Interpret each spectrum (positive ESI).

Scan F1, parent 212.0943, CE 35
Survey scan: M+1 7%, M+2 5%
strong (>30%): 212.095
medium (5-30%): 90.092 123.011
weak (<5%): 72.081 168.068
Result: Composition C7H18NO4S+; not identified further. Likely class: Organic sulfonic acids and derivatives. tR 15.1 min.
Structure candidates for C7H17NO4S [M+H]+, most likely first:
C[N+](C)(CCO)CCCS(=O)(=O)[O-] 0.30
not listed 0.70
Annotated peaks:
m/z 72.081 C4H10N+
m/z 90.092 C4H12NO+
m/z 123.011 C3H7O3S+ loss of C4H11NO
m/z 168.068 C5H14NO3S+ loss of C2H4O
m/z 212.095 C7H18NO4S+ (precursor)

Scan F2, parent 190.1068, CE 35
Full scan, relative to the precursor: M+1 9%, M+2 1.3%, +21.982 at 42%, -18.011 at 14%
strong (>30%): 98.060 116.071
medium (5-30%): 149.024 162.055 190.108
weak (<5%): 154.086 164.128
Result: Composition C8H16NO4+; not identified further. Likely class: Carboxylic acids and derivatives. tR 15.1 min.
Annotated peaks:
m/z 98.060 C5H8NO+ loss of C3H8O3
m/z 116.071 C5H10NO2+ loss of C3H6O2
m/z 154.086 C8H12NO2+ loss of 2 H2O
m/z 190.108 C8H16NO4+ (precursor)

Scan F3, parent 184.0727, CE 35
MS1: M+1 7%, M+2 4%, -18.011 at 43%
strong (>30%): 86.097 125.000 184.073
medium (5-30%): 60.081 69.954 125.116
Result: Composition C5H15NO4P+; not identified further. tR 15.2 min.
Annotated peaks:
m/z 60.081 C3H10N+
m/z 86.097 C5H12N+ loss of H3PO4
m/z 125.000 C2H6O4P+ loss of C3H9N
m/z 184.073 C5H15NO4P+ (precursor)

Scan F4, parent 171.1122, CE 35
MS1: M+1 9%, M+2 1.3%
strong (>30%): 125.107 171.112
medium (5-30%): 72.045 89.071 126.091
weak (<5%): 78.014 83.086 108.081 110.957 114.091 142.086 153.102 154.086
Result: Composition C8H15N2O2+; not identified further. tR 15.3 min.
Structure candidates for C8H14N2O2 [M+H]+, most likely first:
1,5-diazecane-2,6-dione, O=C1CCCCNC(=O)CCN1 0.10
not listed 0.90
Annotated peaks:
m/z 72.045 C3H6NO+ loss of C5H9NO
m/z 83.086 C6H11+ loss of C2H4N2O2
m/z 89.071 C3H9N2O+ loss of C5H6O
m/z 108.081 C7H10N+ loss of CH5NO2
m/z 114.091 C6H12NO+ loss of C2H3NO
m/z 125.107 C7H13N2+ loss of CH2O2
m/z 126.091 C7H12NO+ loss of CH3NO
m/z 142.086 C7H12NO2+ loss of CH3N
m/z 153.102 C8H13N2O+ loss of H2O
m/z 154.086 C8H12NO2+ loss of NH3
m/z 171.112 C8H15N2O2+ (precursor)

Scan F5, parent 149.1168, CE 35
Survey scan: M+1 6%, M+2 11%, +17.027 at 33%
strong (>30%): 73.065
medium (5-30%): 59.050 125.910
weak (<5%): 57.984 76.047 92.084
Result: Composition C7H17O3+; not identified further. Likely class: Organooxygen compounds. tR 15.3 min.
Annotated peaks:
m/z 59.050 C3H7O+ loss of C4H10O2
m/z 73.065 C4H9O+ loss of C3H8O2

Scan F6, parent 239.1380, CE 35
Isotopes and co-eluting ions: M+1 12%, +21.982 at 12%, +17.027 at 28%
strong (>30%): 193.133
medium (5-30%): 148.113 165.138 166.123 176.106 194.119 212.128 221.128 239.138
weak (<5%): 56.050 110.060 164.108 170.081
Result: Composition C12H19N2O3+; not identified further. Likely class: Carboxylic acids and derivatives. tR 15.4 min.
Annotated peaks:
m/z 148.113 C10H14N+ loss of C2H5NO3
m/z 165.138 C10H17N2+ loss of C2H2O3
m/z 166.123 C10H16NO+ loss of C2H3NO2
m/z 176.106 C11H14NO+ loss of CH5NO2
m/z 193.133 C11H17N2O+ loss of CH2O2
m/z 212.128 C11H18NO3+ loss of HCN
m/z 221.128 C12H17N2O2+ loss of H2O
m/z 239.138 C12H19N2O3+ (precursor)

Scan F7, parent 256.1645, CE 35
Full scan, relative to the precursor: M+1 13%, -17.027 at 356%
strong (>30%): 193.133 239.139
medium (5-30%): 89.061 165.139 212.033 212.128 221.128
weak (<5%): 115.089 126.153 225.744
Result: Ion C12H22N3O3+, likely [M+NH4]+ of C12H18N2O3; structure open. tR 15.5 min.
Annotated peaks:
m/z 165.139 C10H17N2+ loss of C2H5NO3
m/z 193.133 C11H17N2O+ loss of CH5NO2
m/z 212.128 C11H18NO3+ loss of CH4N2
m/z 221.128 C12H17N2O2+ loss of H2O + NH3
m/z 239.139 C12H19N2O3+ loss of NH3

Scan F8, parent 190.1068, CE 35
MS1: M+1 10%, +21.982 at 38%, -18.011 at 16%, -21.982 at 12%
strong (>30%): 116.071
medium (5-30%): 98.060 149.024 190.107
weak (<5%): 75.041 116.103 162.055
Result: Composition C8H16NO4+; not identified further. Likely class: Carboxylic acids and derivatives. tR 15.6 min.
Annotated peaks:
m/z 98.060 C5H8NO+ loss of C3H8O3
m/z 116.071 C5H10NO2+ loss of C3H6O2
m/z 190.107 C8H16NO4+ (precursor)

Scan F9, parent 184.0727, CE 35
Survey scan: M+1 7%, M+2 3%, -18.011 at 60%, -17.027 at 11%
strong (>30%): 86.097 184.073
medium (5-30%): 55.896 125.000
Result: Composition C5H15NO4P+; not identified further. Likely class: Organic phosphoric acids and derivatives. tR 15.7 min.
Annotated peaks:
m/z 86.097 C5H12N+ loss of H3PO4
m/z 125.000 C2H6O4P+ loss of C3H9N
m/z 184.073 C5H15NO4P+ (precursor)

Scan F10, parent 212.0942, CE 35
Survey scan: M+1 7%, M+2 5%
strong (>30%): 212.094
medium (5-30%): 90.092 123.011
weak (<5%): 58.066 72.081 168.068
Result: Composition C7H18NO4S+; not identified further. Likely class: Organic sulfonic acids and derivatives. tR 15.7 min.
Annotated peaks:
m/z 58.066 C3H8N+
m/z 72.081 C4H10N+
m/z 90.092 C4H12NO+
m/z 123.011 C3H7O3S+ loss of C4H11NO
m/z 168.068 C5H14NO3S+ loss of C2H4O
m/z 212.094 C7H18NO4S+ (precursor)

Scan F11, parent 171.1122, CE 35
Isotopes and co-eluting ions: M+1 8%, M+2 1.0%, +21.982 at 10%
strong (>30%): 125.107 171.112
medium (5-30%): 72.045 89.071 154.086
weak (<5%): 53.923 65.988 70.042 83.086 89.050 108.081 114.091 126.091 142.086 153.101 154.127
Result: Composition C8H15N2O2+; not identified further. tR 15.7 min.
Structure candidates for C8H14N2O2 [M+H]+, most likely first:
1,5-diazecane-2,6-dione, O=C1CCCCNC(=O)CCN1 0.10
not listed 0.90
Annotated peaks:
m/z 72.045 C3H6NO+ loss of C5H9NO
m/z 83.086 C6H11+ loss of C2H4N2O2
m/z 89.071 C3H9N2O+ loss of C5H6O
m/z 108.081 C7H10N+ loss of CH5NO2
m/z 114.091 C6H12NO+ loss of C2H3NO
m/z 125.107 C7H13N2+ loss of CH2O2
m/z 126.091 C7H12NO+ loss of CH3NO
m/z 142.086 C7H12NO2+ loss of CH3N
m/z 153.101 C8H13N2O+ loss of H2O
m/z 154.086 C8H12NO2+ loss of NH3
m/z 171.112 C8H15N2O2+ (precursor)

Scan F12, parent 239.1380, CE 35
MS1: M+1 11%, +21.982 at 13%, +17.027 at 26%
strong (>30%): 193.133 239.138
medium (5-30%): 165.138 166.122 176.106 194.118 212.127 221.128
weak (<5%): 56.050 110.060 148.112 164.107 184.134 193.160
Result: Composition C12H19N2O3+; not identified further. Likely class: Carboxylic acids and derivatives. tR 15.8 min.
Annotated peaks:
m/z 148.112 C10H14N+ loss of C2H5NO3
m/z 164.107 C10H14NO+ loss of C2H5NO2
m/z 165.138 C10H17N2+ loss of C2H2O3
m/z 166.122 C10H16NO+ loss of C2H3NO2
m/z 176.106 C11H14NO+ loss of CH5NO2
m/z 193.133 C11H17N2O+ loss of CH2O2
m/z 194.118 C11H16NO2+ loss of CH3NO
m/z 212.127 C11H18NO3+ loss of HCN
m/z 221.128 C12H17N2O2+ loss of H2O
m/z 239.138 C12H19N2O3+ (precursor)

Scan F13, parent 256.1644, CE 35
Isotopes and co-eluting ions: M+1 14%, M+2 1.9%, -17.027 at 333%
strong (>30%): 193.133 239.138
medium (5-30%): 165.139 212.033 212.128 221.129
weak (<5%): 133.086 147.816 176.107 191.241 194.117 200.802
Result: Ion C12H22N3O3+, likely [M+NH4]+ of C12H18N2O3; structure open. tR 15.9 min.
Annotated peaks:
m/z 165.139 C10H17N2+ loss of C2H5NO3
m/z 176.107 C11H14NO+ loss of CH8N2O2
m/z 193.133 C11H17N2O+ loss of CH5NO2
m/z 212.128 C11H18NO3+ loss of CH4N2
m/z 221.129 C12H17N2O2+ loss of H2O + NH3
m/z 239.138 C12H19N2O3+ loss of NH3

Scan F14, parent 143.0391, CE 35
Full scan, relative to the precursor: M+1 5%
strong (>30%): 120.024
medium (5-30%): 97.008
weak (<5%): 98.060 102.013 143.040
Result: Unknown. tR 16.0 min.

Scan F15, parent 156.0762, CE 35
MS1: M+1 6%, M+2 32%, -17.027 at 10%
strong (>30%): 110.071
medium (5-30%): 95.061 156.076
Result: Best structure, with high confidence: histidine, NC(Cc1c[nH]cn1)C(=O)O (C6H9N3O2, [M+H]+). Likely class: Carboxylic acids and derivatives. tR 16.0 min.
Structure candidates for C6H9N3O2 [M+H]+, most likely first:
histidine, NC(Cc1c[nH]cn1)C(=O)O 0.95
not listed 0.05
Annotated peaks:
m/z 95.061 C5H7N2+ loss of CH3NO2
m/z 110.071 C5H8N3+ histidine immonium
m/z 156.076 C6H10N3O2+ (precursor)

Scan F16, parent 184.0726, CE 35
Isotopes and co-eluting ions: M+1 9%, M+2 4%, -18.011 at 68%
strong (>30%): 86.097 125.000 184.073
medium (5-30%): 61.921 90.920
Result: Composition C5H15NO4P+; not identified further. Likely class: Organic phosphoric acids and derivatives. tR 16.1 min.
Annotated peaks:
m/z 86.097 C5H12N+ loss of H3PO4
m/z 125.000 C2H6O4P+ loss of C3H9N
m/z 184.073 C5H15NO4P+ (precursor)

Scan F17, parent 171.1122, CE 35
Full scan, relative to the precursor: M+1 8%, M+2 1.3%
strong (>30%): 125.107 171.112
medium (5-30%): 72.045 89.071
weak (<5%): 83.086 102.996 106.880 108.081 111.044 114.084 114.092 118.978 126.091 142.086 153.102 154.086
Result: Composition C8H15N2O2+; not identified further. tR 16.1 min.
Structure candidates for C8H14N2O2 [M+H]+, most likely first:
1,5-diazecane-2,6-dione, O=C1CCCCNC(=O)CCN1 0.10
not listed 0.90
Annotated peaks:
m/z 72.045 C3H6NO+ loss of C5H9NO
m/z 83.086 C6H11+ loss of C2H4N2O2
m/z 89.071 C3H9N2O+ loss of C5H6O
m/z 108.081 C7H10N+ loss of CH5NO2
m/z 114.092 C6H12NO+ loss of C2H3NO
m/z 125.107 C7H13N2+ loss of CH2O2
m/z 126.091 C7H12NO+ loss of CH3NO
m/z 142.086 C7H12NO2+ loss of CH3N
m/z 153.102 C8H13N2O+ loss of H2O
m/z 154.086 C8H12NO2+ loss of NH3
m/z 171.112 C8H15N2O2+ (precursor)

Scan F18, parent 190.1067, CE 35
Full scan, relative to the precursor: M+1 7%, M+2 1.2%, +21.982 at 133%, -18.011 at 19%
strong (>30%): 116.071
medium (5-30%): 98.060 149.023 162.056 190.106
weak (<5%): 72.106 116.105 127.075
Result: Composition C8H16NO4+; not identified further. Likely class: Carboxylic acids and derivatives. tR 16.1 min.
Annotated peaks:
m/z 98.060 C5H8NO+ loss of C3H8O3
m/z 116.071 C5H10NO2+ loss of C3H6O2
m/z 127.075 C7H11O2+ loss of CH5NO2
m/z 190.106 C8H16NO4+ (precursor)

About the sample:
Organism or sample type: Mus musculus
MS platform: Thermo Q Exactive Orbitrap
Preparation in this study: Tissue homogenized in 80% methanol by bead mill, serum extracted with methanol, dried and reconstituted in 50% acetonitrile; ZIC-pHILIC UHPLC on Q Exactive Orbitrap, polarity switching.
Material: fetal brain
Health: normal pregnancy (euglycemic)
Treatment: 13C-glucose infusion of dam for 3 hours
Genotype: wild type dam
Time: embryonic day 12
Title: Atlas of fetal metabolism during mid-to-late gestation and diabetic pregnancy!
